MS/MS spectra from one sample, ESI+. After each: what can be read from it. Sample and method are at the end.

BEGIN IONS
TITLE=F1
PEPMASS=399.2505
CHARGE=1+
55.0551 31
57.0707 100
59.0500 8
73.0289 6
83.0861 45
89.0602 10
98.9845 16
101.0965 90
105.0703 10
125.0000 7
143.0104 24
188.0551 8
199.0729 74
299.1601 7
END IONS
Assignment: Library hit: Tri(butoxyethyl)phosphate; C18H39O7P; [M+H]+; O(CCCC)CCOP(=O)(OCCOCCCC)OCCOCCCC. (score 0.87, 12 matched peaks). Eluted at 6.4 min.
Fragment ions: m/z 199.0729 C6H16O5P+; m/z 143.0104 C2H8O5P+; m/z 125.0000 C2H6O4P+; m/z 101.0965 C6H13O+; m/z 98.9845 H4O4P+; m/z 89.0602 C4H9O2+; m/z 83.0861 C6H11+; m/z 59.0500 C3H7O+; m/z 57.0707 C4H9+; m/z 55.0551 C4H7+

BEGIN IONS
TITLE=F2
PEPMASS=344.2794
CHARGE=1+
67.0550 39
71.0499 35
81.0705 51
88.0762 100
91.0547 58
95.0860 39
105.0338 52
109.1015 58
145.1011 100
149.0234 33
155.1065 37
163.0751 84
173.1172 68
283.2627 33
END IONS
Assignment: Composition C19H38NO4+; not identified further. Estimated probability 0.98. Eluted at 6.4 min.
Fragment ions: m/z 173.1172 C9H17O3+; m/z 163.0751 C10H11O2+; m/z 155.1065 C9H15O2+; m/z 145.1011 C11H13+; m/z 109.1015 C8H13+; m/z 105.0338 C7H5O+; m/z 95.0860 C7H11+; m/z 91.0547 C7H7+; m/z 81.0705 C6H9+; m/z 71.0499 C4H7O+; m/z 67.0550 C5H7+

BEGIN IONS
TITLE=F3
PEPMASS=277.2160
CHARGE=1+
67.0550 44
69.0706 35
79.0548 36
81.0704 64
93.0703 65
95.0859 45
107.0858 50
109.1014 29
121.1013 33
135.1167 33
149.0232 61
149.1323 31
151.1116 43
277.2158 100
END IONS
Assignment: Composition C18H29O2+; not identified further. Estimated probability 1.00. Eluted at 6.5 min.
Fragment ions: m/z 277.2158 C18H29O2+ (precursor); m/z 151.1116 C10H15O+; m/z 149.1323 C11H17+; m/z 135.1167 C10H15+; m/z 121.1013 C9H13+; m/z 109.1014 C8H13+; m/z 107.0858 C8H11+; m/z 95.0859 C7H11+; m/z 93.0703 C7H9+; m/z 81.0704 C6H9+; m/z 79.0548 C6H7+; m/z 69.0706 C5H9+; m/z 67.0550 C5H7+

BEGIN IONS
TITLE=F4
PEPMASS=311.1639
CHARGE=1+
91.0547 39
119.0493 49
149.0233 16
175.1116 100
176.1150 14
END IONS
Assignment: Composition C20H23O3+; not identified further. Estimated probability 1.00. Eluted at 6.6 min.
Fragment ions: m/z 175.1116 C12H15O+; m/z 149.0233 C8H5O3+; m/z 119.0493 C8H7O+; m/z 91.0547 C7H7+

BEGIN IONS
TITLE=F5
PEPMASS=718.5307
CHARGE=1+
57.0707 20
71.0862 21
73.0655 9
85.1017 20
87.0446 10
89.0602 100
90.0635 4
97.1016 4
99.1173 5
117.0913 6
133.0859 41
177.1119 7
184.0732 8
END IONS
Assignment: Likely formula C35H72O13 ([M+NH4]+, ion C35H76NO13+). Estimated probability 0.98. Eluted at 6.7 min.
Chance of each structure for C35H72O13 [M+NH4]+: CCCCCCCCCCCOCCOCCOCCOCCOCCOCCOCCOCCOCCOCCOCCOCCO (0.48); none of these (0.52)
Fragment ions: m/z 177.1119 C8H17O4+; m/z 133.0859 C6H13O3+; m/z 117.0913 C6H13O2+; m/z 99.1173 C7H15+; m/z 97.1016 C7H13+; m/z 89.0602 C4H9O2+; m/z 87.0446 C4H7O2+; m/z 85.1017 C6H13+; m/z 73.0655 C4H9O+; m/z 71.0862 C5H11+; m/z 57.0707 C4H9+

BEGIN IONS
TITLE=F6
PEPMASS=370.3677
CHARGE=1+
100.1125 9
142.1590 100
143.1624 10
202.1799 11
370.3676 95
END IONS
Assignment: Likely formula C23H47NO2 ([M+H]+, ion C23H48NO2+). Estimated probability 0.97. Eluted at 6.7 min.
Chance of each structure for C23H47NO2 [M+H]+: CCCCCCCCCCCCOC(=O)CCN(CCCC)CCCC (in silico) (0.15); none of these (0.85)
Fragment ions: m/z 370.3676 C23H48NO2+ (precursor); m/z 202.1799 C11H24NO2+; m/z 142.1590 C9H20N+; m/z 100.1125 C6H14N+

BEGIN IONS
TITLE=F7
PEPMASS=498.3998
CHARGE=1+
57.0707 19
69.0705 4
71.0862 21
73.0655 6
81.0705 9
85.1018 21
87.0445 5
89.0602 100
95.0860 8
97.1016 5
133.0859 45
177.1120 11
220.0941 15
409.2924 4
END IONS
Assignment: Likely formula C25H52O8 ([M+NH4]+, ion C25H56NO8+). Estimated probability 0.96. Eluted at 6.8 min.
Chance of each structure for C25H52O8 [M+NH4]+: CCCCCCCCCCCOCCOCCOCCOCCOCCOCCOCCO (0.47); none of these (0.53)
Fragment ions: m/z 177.1120 C8H17O4+; m/z 133.0859 C6H13O3+; m/z 97.1016 C7H13+; m/z 95.0860 C7H11+; m/z 89.0602 C4H9O2+; m/z 87.0445 C4H7O2+; m/z 85.1018 C6H13+; m/z 81.0705 C6H9+; m/z 73.0655 C4H9O+; m/z 71.0862 C5H11+; m/z 69.0705 C5H9+; m/z 57.0707 C4H9+

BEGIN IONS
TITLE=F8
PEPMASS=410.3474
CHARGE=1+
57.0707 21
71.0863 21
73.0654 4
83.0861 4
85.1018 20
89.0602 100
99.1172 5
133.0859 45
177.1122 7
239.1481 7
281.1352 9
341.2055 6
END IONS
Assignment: Likely formula C21H44O6 ([M+NH4]+, ion C21H48NO6+). Estimated probability 0.98. Eluted at 6.8 min.
Chance of each structure for C21H44O6 [M+NH4]+: 2-[2-[2-[2-(2-undecoxyethoxy)ethoxy]ethoxy]ethoxy]ethanol, CCCCCCCCCCCOCCOCCOCCOCCOCCO (0.44); CCCCCCCC(C)CCOCCOCCOCCOCCOCCO (0.07); CCCCCCC(C)CCCOCCOCCOCCOCCOCCO (0.05); CCCCCCCCC(C)COCCOCCOCCOCCOCCO (0.05); CC(C)CCCCCCCCOCCOCCOCCOCCOCCO (0.04); none of these (0.35)
Fragment ions: m/z 99.1172 C7H15+; m/z 85.1018 C6H13+; m/z 83.0861 C6H11+; m/z 73.0654 C4H9O+; m/z 71.0863 C5H11+; m/z 57.0707 C4H9+

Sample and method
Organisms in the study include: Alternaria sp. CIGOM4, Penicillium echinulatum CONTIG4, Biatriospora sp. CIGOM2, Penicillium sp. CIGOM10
Mass spectrometer: Q Exactive Plus
Material: fungal solid rice culture extract
Extract: methanol-chloroform 1:1, defatted with hexane
Study: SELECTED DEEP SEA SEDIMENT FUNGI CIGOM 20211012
Keywords: marine fungi, deep-sea sediments, metabolomics
